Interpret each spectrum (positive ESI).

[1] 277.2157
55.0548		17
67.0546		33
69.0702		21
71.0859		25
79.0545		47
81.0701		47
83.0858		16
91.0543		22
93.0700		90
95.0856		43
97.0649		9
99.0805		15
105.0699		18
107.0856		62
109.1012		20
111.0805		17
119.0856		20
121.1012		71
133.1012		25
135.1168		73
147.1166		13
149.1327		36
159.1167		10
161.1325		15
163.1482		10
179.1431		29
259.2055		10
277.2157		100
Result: Composition C18H29O2+; not identified further. Retention time: 314 s.
Peaks:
  277.2157 precursor
  259.2055 C18H27O+ (H2O lost)
  179.1431 C12H19O+ (C6H10O lost)
  163.1482 C12H19+
  161.1325 C12H17+
  159.1167 C12H15+
  149.1327 C11H17+
  147.1166 C11H15+
  135.1168 C10H15+
  133.1012 C10H13+
  119.0856 C9H11+
  111.0805 C7H11O+
  109.1012 C8H13+
  107.0856 C8H11+
  105.0699 C8H9+
  99.0805 C6H11O+
  97.0649 C6H9O+
  95.0856 C7H11+
  93.0700 C7H9+
  91.0543 C7H7+
  83.0858 C6H11+
  81.0701 C6H9+
  79.0545 C6H7+
  71.0859 C5H11+
  69.0702 C5H9+
  67.0546 C5H7+
  55.0548 C4H7+

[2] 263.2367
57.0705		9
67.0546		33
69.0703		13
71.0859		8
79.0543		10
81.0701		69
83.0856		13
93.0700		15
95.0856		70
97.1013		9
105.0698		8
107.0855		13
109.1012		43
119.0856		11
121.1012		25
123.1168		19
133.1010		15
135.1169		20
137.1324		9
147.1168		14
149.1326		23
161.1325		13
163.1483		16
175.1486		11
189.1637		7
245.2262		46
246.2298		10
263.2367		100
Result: Composition C18H31O+; not identified further. Class: Fatty Acyls. Retention time: 315 s.
Peaks:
  263.2367 precursor
  245.2262 C18H29+ (H2O lost)
  189.1637 C14H21+ (C4H10O lost)
  175.1486 C13H19+ (C5H12O lost)
  163.1483 C12H19+
  161.1325 C12H17+
  149.1326 C11H17+
  147.1168 C11H15+
  137.1324 C10H17+
  135.1169 C10H15+
  133.1010 C10H13+
  123.1168 C9H15+
  119.0856 C9H11+
  109.1012 C8H13+
  107.0855 C8H11+
  105.0698 C8H9+
  97.1013 C7H13+
  95.0856 C7H11+
  93.0700 C7H9+
  83.0856 C6H11+
  81.0701 C6H9+
  79.0543 C6H7+
  71.0859 C5H11+
  69.0703 C5H9+
  67.0546 C5H7+
  57.0705 C4H9+

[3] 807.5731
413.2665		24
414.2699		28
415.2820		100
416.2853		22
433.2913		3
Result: Composition C48H80NaO8+; not identified further. Class: Steroids and steroid derivatives. Retention time: 298 s.

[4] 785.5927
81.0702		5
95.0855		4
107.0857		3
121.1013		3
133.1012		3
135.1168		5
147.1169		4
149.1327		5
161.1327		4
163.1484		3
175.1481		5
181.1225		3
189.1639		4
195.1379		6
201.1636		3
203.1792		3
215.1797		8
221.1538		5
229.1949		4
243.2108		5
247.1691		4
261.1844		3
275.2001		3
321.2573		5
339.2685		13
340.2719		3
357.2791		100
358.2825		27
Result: Composition C48H81O8+; not identified further. Class: Steroids and steroid derivatives. Retention time: 298 s.
Peaks:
  357.2791 C24H37O2+
  339.2685 C24H35O+
  321.2573 C24H33+
  247.1691 C16H23O2+
  243.2108 C18H27+
  229.1949 C17H25+
  221.1538 C14H21O2+
  215.1797 C16H23+
  195.1379 C12H19O2+
  175.1481 C13H19+
  161.1327 C12H17+
  149.1327 C11H17+
  147.1169 C11H15+
  135.1168 C10H15+
  95.0855 C7H11+
  81.0702 C6H9+
Structure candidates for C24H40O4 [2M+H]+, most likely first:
  0.30 Hyodeoxycholic acid, CC(CCC(=O)O)C1CCC2C3CC(O)C4CC(O)CCC4(C)C3CCC12C
  0.12 ChenoDeoxyCholic acid, CC(CCC(=O)O)C1CCC2C3C(O)CC4CC(O)CCC4(C)C3CCC12C
  0.04 CC(CCC(=O)O)C1CCC2C3CCC4CC(O)CCC4(C)C3C(O)CC12C
  0.54 none of these

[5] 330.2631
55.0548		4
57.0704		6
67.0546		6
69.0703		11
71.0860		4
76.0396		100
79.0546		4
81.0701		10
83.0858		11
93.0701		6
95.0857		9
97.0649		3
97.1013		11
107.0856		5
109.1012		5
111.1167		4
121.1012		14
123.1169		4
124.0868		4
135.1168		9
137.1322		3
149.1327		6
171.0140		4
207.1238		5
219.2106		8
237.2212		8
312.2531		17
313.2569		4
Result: C18H35NO4, seen as [M+H]+. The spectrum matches 3-hydroxyhexadecanoyl glycine, CCCCCCCCCCCCCC(O)CC(=O)NCC(=O)O (MSI level 2). Chain isomers are possible. Belongs to Organic acids and derivatives / Carboxylic acids and derivatives. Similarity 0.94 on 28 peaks. Retention time: 316 s.
Peaks:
  312.2531 C18H34NO3+ (H2O lost)
  237.2212 C16H29O+ (C2H7NO3 lost)
  219.2106 C16H27+
  149.1327 C11H17+
  137.1322 C10H17+
  135.1168 C10H15+
  123.1169 C9H15+
  111.1167 C8H15+
  109.1012 C8H13+
  107.0856 C8H11+
  97.1013 C7H13+
  97.0649 C6H9O+
  95.0857 C7H11+
  93.0701 C7H9+
  83.0858 C6H11+
  81.0701 C6H9+
  79.0546 C6H7+
  76.0396 C2H6NO2+
  71.0860 C5H11+
  69.0703 C5H9+
  67.0546 C5H7+
  57.0704 C4H9+
  55.0548 C4H7+

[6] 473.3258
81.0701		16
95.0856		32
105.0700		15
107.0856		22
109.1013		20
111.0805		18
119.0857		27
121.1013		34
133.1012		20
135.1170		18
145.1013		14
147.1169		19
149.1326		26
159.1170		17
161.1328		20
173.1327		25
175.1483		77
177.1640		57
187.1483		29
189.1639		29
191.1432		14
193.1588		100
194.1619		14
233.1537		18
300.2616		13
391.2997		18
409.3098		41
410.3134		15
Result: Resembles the [M+H]+ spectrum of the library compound (C=C(C)C1CCC2(C(=O)O)CCC3(C)C(CCC4C5(C)CCC(=O)C(C)(C)C5C(O)CC43C)C12, m/z 471.3469); the precursor differs by +O -CH2. That gives C29H44O5 ([M+H]+). Treat the relationship as a lead only. Retention time: 308 s.
Peaks:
  409.3098 C28H41O2+ (CH2O2 + H2O lost)
  391.2997 C28H39O+ (CH6O4 lost)
  233.1537 C15H21O2+
  193.1588 C13H21O+
  191.1432 C13H19O+
  189.1639 C14H21+
  187.1483 C14H19+
  177.1640 C13H21+
  175.1483 C13H19+
  173.1327 C13H17+
  161.1328 C12H17+
  159.1170 C12H15+
  149.1326 C11H17+
  147.1169 C11H15+
  145.1013 C11H13+
  135.1170 C10H15+
  133.1012 C10H13+
  119.0857 C9H11+
  111.0805 C7H11O+
  109.1013 C8H13+
  107.0856 C8H11+
  105.0700 C8H9+
  95.0856 C7H11+
  81.0701 C6H9+

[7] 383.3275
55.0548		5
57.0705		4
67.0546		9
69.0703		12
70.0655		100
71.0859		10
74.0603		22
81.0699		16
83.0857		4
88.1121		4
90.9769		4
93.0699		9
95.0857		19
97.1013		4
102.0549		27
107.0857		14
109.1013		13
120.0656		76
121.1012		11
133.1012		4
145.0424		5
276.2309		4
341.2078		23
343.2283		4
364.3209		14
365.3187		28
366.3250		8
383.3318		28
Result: Formula only (level 4): C22H42N2O3, [M+H]+. Retention time: 322 s.
Peaks:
  365.3187 C22H41N2O2+ (H2O lost)
  133.1012 C10H13+
  120.0656 C4H10NO3+
  109.1013 C8H13+
  107.0857 C8H11+
  102.0549 C4H8NO2+
  97.1013 C7H13+
  95.0857 C7H11+
  93.0699 C7H9+
  88.1121 C5H14N+
  83.0857 C6H11+
  81.0699 C6H9+
  74.0603 C3H8NO+
  71.0859 C5H11+
  70.0655 C4H8N+
  69.0703 C5H9+
  67.0546 C5H7+
  55.0548 C4H7+

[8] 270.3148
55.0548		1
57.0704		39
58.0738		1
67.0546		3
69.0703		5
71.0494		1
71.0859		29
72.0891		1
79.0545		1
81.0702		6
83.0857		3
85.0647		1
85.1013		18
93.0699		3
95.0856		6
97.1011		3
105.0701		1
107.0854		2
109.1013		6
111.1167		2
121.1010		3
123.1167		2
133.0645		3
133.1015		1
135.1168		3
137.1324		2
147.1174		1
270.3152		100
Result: Composition C18H40N+; not identified further. Class: Organonitrogen compounds. Retention time: 311 s.
Peaks:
  270.3152 precursor
  111.1167 C8H15+
  97.1011 C7H13+
  85.1013 C6H13+
  83.0857 C6H11+
  71.0859 C5H11+
  69.0703 C5H9+
  57.0704 C4H9+

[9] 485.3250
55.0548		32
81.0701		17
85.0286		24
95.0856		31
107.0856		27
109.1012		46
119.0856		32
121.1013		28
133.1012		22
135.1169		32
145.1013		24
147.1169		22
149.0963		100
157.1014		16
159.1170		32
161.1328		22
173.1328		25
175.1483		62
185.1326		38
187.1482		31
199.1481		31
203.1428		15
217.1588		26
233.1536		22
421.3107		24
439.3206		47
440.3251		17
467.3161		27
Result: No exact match. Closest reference: Asiatic Acid, CC1CCC2(C(=O)O)CCC3(C)C(=CCC4C5(C)CC(O)C(O)C(C)(CO)C5CCC43C)C2C1C ([M+H-H2O]+ 471.3469), shifted by +13.9793 (+O -H2). Ion formula C30H45O5+. The scaffold is a hypothesis. Retention time: 293 s.
Peaks:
  467.3161 C30H43O4+ (H2O lost)
  439.3206 C29H43O3+ (CH2O2 lost)
  421.3107 C29H41O2+ (CH2O2 + H2O lost)
  233.1536 C15H21O2+
  217.1588 C15H21O+
  203.1428 C14H19O+
  199.1481 C15H19+
  187.1482 C14H19+
  175.1483 C13H19+
  173.1328 C13H17+
  161.1328 C12H17+
  159.1170 C12H15+
  157.1014 C12H13+
  149.0963 C10H13O+
  147.1169 C11H15+
  145.1013 C11H13+
  135.1169 C10H15+
  133.1012 C10H13+
  119.0856 C9H11+
  109.1012 C8H13+
  107.0856 C8H11+
  95.0856 C7H11+
  81.0701 C6H9+
  55.0548 C4H7+

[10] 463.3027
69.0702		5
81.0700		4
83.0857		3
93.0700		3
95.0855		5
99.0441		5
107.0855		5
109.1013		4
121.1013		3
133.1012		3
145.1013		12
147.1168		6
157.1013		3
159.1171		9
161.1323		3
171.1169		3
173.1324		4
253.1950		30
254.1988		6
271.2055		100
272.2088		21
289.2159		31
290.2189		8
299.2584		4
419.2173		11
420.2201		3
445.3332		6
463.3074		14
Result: Ion C27H43O6+, likely [M+H]+ of C27H42O6; structure open. Retention time: 297 s.
Peaks:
  463.3074 precursor
  299.2584 C18H35O3+
  289.2159 C19H29O2+
  271.2055 C19H27O+
  253.1950 C19H25+
  159.1171 C12H15+
  147.1168 C11H15+
  145.1013 C11H13+
  109.1013 C8H13+
  107.0855 C8H11+
  99.0441 C5H7O2+
  95.0855 C7H11+
  69.0702 C5H9+

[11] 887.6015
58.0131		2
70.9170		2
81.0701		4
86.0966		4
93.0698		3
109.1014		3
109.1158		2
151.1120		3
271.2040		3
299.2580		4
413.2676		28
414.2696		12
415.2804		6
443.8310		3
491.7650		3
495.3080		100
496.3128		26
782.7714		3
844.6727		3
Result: Unknown. Retention time: 298 s.

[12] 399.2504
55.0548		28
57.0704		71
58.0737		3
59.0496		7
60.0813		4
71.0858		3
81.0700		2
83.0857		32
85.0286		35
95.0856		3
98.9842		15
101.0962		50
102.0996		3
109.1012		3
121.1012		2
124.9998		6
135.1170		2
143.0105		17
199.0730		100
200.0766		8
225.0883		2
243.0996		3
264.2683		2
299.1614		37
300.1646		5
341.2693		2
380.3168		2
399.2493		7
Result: Best structure, with high confidence: Tri(butoxyethyl)phosphate, CCCCOCCOP(=O)(OCCOCCCC)OCCOCCCC (C18H39O7P, [M+H]+). Retention time: 317 s.
Peaks:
  399.2493 precursor
  299.1614 C12H28O6P+
  199.0730 C6H16O5P+
  143.0105 C2H8O5P+
  124.9998 C2H6O4P+
  101.0962 C6H13O+
  98.9842 H4O4P+
  85.0286 C4H5O2+
  83.0857 C6H11+
  59.0496 C3H7O+
  57.0704 C4H9+
  55.0548 C4H7+
Structure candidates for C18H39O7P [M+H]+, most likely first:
  0.95 Tri(butoxyethyl)phosphate, CCCCOCCOP(=O)(OCCOCCCC)OCCOCCCC
  0.05 none of these

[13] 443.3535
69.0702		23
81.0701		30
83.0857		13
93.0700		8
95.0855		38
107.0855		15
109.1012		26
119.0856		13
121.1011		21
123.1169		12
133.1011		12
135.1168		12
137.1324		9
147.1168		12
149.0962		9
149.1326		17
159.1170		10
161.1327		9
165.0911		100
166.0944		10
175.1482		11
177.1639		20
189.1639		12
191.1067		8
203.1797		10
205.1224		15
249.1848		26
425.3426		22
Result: Level 3: related to the [M+H-H2O]+ ion of 24(S)-hydroxycholesterol, CC(C)C(O)CCC(C)C1CCC2C3CC=C4CC(O)CCC4(C)C3CCC12C, with +C2H2O2 (+58.0055 Da). That gives C29H47O3+. The scaffold is a hypothesis. Retention time: 313 s.
Peaks:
  425.3426 C29H45O2+ (H2O lost)
  249.1848 C16H25O2+
  205.1224 C13H17O2+
  203.1797 C15H23+
  191.1067 C12H15O2+
  189.1639 C14H21+
  177.1639 C13H21+
  175.1482 C13H19+
  165.0911 C10H13O2+
  161.1327 C12H17+
  159.1170 C12H15+
  149.1326 C11H17+
  147.1168 C11H15+
  137.1324 C10H17+
  135.1168 C10H15+
  133.1011 C10H13+
  123.1169 C9H15+
  119.0856 C9H11+
  109.1012 C8H13+
  107.0855 C8H11+
  95.0855 C7H11+
  93.0700 C7H9+
  83.0857 C6H11+
  81.0701 C6H9+
  69.0702 C5H9+

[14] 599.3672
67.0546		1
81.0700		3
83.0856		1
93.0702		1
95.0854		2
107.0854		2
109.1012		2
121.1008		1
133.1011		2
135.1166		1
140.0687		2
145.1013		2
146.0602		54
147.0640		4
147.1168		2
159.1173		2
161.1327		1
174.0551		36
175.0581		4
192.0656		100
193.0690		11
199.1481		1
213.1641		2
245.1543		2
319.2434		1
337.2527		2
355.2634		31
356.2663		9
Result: Ion C34H51N2O7+, likely [M+NH4]+ of C34H47NO7; structure open. Class: Steroids and steroid derivatives. Retention time: 301 s.
Peaks:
  355.2634 C24H35O2+
  192.0656 C10H10NO3+
  174.0551 C10H8NO2+
  146.0602 C9H8NO+
Structure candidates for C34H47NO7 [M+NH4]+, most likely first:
  0.15 CC(CCC(=O)O)C1CCC2C3C(O)CC4CC(OC(=O)CC5C(=O)Nc6ccccc65)CCC4(C)C3CC(O)C12C (in silico)
  0.85 none of these

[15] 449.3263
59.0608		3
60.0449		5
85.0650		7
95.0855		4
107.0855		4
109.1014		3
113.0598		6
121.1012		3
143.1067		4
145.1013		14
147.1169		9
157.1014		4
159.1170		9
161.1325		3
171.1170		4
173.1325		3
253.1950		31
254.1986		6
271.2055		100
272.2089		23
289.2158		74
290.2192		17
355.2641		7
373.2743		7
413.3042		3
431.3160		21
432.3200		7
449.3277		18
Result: Ion C27H45O5+, likely [M+H]+ of C27H44O5; structure open. Class: Steroids and steroid derivatives. Retention time: 299 s.
Peaks:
  449.3277 precursor
  431.3160 C27H43O4+ (H2O lost)
  373.2743 C24H37O3+ (C3H8O2 lost)
  355.2641 C24H35O2+ (C3H10O3 lost)
  289.2158 C19H29O2+
  271.2055 C19H27O+
  159.1170 C12H15+
  157.1014 C12H13+
  147.1169 C11H15+
  145.1013 C11H13+
  113.0598 C6H9O2+
  85.0650 C5H9O+

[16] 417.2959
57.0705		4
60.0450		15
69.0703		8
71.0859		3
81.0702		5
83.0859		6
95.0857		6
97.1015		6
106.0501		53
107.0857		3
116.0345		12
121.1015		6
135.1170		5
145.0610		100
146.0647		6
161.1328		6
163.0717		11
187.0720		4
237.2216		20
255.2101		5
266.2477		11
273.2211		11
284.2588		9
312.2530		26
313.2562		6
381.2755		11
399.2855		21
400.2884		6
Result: Ion C21H41N2O6+, likely [M+H]+ of C21H40N2O6; structure open. Class: Carboxylic acids and derivatives. Retention time: 305 s.
Peaks:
  399.2855 C21H39N2O5+ (H2O lost)
  381.2755 C21H37N2O4+ (2 H2O lost)
  312.2530 C18H34NO3+
  284.2588 C17H34NO2+
  273.2211 C19H29O+
  266.2477 C17H32NO+
  255.2101 C19H27+
  237.2216 C16H29O+
  187.0720 C7H11N2O4+
  163.0717 C5H11N2O4+
  161.1328 C12H17+
  145.0610 C5H9N2O3+
  135.1170 C10H15+
  116.0345 C4H6NO3+
  106.0501 C3H8NO3+
  97.1015 C7H13+
  95.0857 C7H11+
  83.0859 C6H11+
  81.0702 C6H9+
  69.0703 C5H9+
  60.0450 C2H6NO+
Structure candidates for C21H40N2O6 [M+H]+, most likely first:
  0.15 CCCCCCCCCCCCCC(O)CC(=O)NCC(=O)NC(CO)C(=O)O (in silico)
  0.06 CC(C)CCCCCCCCCCC(O)CC(=O)NCC(=O)NC(CO)C(=O)O (in silico)
  0.79 none of these

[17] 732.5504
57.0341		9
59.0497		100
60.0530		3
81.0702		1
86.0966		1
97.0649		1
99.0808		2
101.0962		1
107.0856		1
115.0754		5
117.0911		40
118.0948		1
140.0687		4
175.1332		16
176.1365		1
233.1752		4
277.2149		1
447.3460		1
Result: Best structure, with high confidence: PPG (12), CC(O)COC(C)COC(C)COC(C)COC(C)COC(C)COC(C)COC(C)COC(C)COC(C)COC(C)COC(C)CO (C36H74O13, [M+NH4]+). Class: Organooxygen compounds. Retention time: 302 s.
Peaks:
  233.1752 C12H25O4+
  175.1332 C9H19O3+
  117.0911 C6H13O2+
  115.0754 C6H11O2+
  59.0497 C3H7O+
  57.0341 C3H5O+
Structure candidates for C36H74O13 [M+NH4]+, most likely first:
  0.95 PPG (12), CC(O)COC(C)COC(C)COC(C)COC(C)COC(C)COC(C)COC(C)COC(C)COC(C)COC(C)COC(C)CO
  0.05 none of these

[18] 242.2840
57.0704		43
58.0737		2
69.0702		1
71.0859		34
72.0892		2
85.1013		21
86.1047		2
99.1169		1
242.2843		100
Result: Composition C16H36N+; not identified further. Class: Organonitrogen compounds. Retention time: 315 s.
Peaks:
  242.2843 precursor
  85.1013 C6H13+
  71.0859 C5H11+
  57.0704 C4H9+

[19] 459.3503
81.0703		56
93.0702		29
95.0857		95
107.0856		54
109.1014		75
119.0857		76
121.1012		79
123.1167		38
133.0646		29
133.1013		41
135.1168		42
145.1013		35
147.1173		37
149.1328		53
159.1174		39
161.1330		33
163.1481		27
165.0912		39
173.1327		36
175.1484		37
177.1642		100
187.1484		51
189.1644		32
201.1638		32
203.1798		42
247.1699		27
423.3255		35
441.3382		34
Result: Ion C29H47O4+, likely [M+H]+ of C29H46O4; structure open. Class: Prenol lipids. Retention time: 303 s.
Peaks:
  441.3382 C29H45O3+ (H2O lost)
  423.3255 C29H43O2+ (2 H2O lost)
  247.1699 C16H23O2+
  203.1798 C15H23+
  201.1638 C15H21+
  189.1644 C14H21+
  187.1484 C14H19+
  177.1642 C13H21+
  175.1484 C13H19+
  173.1327 C13H17+
  165.0912 C10H13O2+
  163.1481 C12H19+
  161.1330 C12H17+
  159.1174 C12H15+
  149.1328 C11H17+
  147.1173 C11H15+
  145.1013 C11H13+
  135.1168 C10H15+
  133.1013 C10H13+
  133.0646 C9H9O+
  123.1167 C9H15+
  119.0857 C9H11+
  109.1014 C8H13+
  107.0856 C8H11+
  95.0857 C7H11+
  93.0702 C7H9+
  81.0703 C6H9+

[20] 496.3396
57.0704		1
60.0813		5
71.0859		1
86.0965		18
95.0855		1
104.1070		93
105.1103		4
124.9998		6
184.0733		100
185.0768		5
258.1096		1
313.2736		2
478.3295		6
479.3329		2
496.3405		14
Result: Lipid: LPC 16:0 (C24H50NO7P, [M+H]+). Branching and the place of the chain on the backbone are not determined. Retention time: 309 s.
Peaks:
  496.3405 precursor
  478.3295 C24H49NO6P+ (H2O lost)
  184.0733 C5H15NO4P+
  124.9998 C2H6O4P+
  104.1070 C5H14NO+
  86.0965 C5H12N+
  60.0813 C3H10N+

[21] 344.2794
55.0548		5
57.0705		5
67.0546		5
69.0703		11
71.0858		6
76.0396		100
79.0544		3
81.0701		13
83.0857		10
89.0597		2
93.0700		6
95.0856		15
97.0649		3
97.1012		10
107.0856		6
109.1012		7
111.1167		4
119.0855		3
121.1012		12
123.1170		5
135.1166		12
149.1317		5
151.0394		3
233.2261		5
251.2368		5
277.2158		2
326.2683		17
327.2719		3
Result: Composition C19H38NO4+; not identified further. Class: Carboxylic acids and derivatives. Retention time: 323 s.
Peaks:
  326.2683 C19H36NO3+ (H2O lost)
  251.2368 C17H31O+ (C2H7NO3 lost)
  233.2261 C17H29+
  149.1317 C11H17+
  135.1166 C10H15+
  123.1170 C9H15+
  111.1167 C8H15+
  109.1012 C8H13+
  107.0856 C8H11+
  97.1012 C7H13+
  95.0856 C7H11+
  93.0700 C7H9+
  83.0857 C6H11+
  81.0701 C6H9+
  76.0396 C2H6NO2+
  71.0858 C5H11+
  69.0703 C5H9+
  67.0546 C5H7+
  57.0705 C4H9+
  55.0548 C4H7+

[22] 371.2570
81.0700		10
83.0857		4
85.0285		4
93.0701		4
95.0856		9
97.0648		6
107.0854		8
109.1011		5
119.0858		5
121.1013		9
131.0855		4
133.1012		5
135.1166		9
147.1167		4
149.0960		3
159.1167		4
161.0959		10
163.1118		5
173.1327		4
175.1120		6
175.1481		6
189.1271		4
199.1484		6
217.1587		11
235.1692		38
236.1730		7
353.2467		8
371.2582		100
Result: Composition C24H35O3+; not identified further. Possibly formed in the source. Retention time: 310 s.
Peaks:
  371.2582 precursor
  353.2467 C24H33O2+ (H2O lost)
  235.1692 C15H23O2+
  217.1587 C15H21O+
  199.1484 C15H19+
  189.1271 C13H17O+
  175.1481 C13H19+
  175.1120 C12H15O+
  173.1327 C13H17+
  163.1118 C11H15O+
  161.0959 C11H13O+
  159.1167 C12H15+
  149.0960 C10H13O+
  147.1167 C11H15+
  135.1166 C10H15+
  133.1012 C10H13+
  131.0855 C10H11+
  119.0858 C9H11+
  109.1011 C8H13+
  107.0854 C8H11+
  97.0648 C6H9O+
  95.0856 C7H11+
  93.0701 C7H9+
  85.0285 C4H5O2+
  83.0857 C6H11+
  81.0700 C6H9+

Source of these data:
Species: Mus musculus
Acquired on: Q Exactive
Study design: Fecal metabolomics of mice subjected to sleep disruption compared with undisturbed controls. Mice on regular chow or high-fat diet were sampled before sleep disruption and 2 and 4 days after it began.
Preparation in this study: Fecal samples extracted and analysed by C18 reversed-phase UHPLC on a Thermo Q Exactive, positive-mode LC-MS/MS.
Method: C18 RP UHPLC, Q Exactive, positive mode
Treatment: control (no sleep disruption)
Medium: regular chow diet
Latitude and longitude as deposited: 42.06 N, 87.67 W
Material: feces
Strain: C57BL/6N
Time: day 2 of sleep disruption
Project: ONR MouseStudy
